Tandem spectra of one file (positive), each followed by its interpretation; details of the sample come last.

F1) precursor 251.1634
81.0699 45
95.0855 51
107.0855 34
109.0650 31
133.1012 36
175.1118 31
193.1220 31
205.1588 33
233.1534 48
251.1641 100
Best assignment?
The ion is C15H23O3+. (p = 1.00). RT 3.4 min.
Annotated peaks: 251.1641 precursor; 233.1534 C15H21O2+; 205.1588 C14H21O+; 193.1220 C12H17O2+; 175.1118 C12H15O+; 133.1012 C10H13+; 109.0650 C7H9O+; 107.0855 C8H11+; 95.0855 C7H11+; 81.0699 C6H9+

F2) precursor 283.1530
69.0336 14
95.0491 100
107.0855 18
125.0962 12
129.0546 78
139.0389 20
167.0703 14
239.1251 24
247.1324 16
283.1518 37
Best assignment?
The ion is C15H23O5+. (p = 1.00). RT 3.4 min.
Annotated peaks: 283.1518 precursor; 247.1324 C15H19O3+; 167.0703 C9H11O3+; 139.0389 C7H7O3+; 129.0546 C6H9O3+; 125.0962 C8H13O+; 107.0855 C8H11+; 95.0491 C6H7O+; 69.0336 C4H5O+

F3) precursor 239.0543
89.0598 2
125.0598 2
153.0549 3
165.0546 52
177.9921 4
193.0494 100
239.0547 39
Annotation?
Ion C11H11O6+, likely [M+H]+ of C11H10O6; structure open. (p = 0.82). RT 3.4 min.
Annotated peaks: 239.0547 precursor; 193.0494 C10H9O4+; 165.0546 C9H9O3+

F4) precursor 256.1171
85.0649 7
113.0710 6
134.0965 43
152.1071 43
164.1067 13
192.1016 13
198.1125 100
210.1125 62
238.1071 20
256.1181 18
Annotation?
Ion C12H18NO5+, likely [M+H]+ of C12H17NO5; structure open. (p = 0.96). RT 3.4 min.
Annotated peaks: 256.1181 precursor; 238.1071 C12H16NO4+; 210.1125 C11H16NO3+; 198.1125 C10H16NO3+; 192.1016 C11H14NO2+; 164.1067 C10H14NO+; 152.1071 C9H14NO+; 134.0965 C9H12N+; 85.0649 C5H9O+

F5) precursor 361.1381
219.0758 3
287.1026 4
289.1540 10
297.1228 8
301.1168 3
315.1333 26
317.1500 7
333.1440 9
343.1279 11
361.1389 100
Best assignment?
Ion C18H21N2O6+, likely [M+H]+ of C18H20N2O6; structure open. (p = 0.82). RT 3.4 min.
Annotated peaks: 361.1389 precursor; 343.1279 C18H19N2O5+; 333.1440 C17H21N2O5+; 317.1500 C17H21N2O4+; 315.1333 C17H19N2O4+; 297.1228 C17H17N2O3+; 289.1540 C16H21N2O3+; 287.1026 C15H15N2O4+; 219.0758 C11H11N2O3+

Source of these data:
Sample origin: Gorilla gorilla
Mass spectrometer: Q Exactive
Study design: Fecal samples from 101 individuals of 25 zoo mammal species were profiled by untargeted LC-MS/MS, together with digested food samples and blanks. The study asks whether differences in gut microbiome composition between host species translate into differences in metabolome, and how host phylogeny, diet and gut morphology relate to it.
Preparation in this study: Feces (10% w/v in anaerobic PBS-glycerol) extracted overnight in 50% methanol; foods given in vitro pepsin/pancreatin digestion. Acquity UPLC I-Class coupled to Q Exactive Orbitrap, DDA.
Method: LC-MS/MS, Q Exactive, DDA
Extract: 50% methanol
Material: feces
Project: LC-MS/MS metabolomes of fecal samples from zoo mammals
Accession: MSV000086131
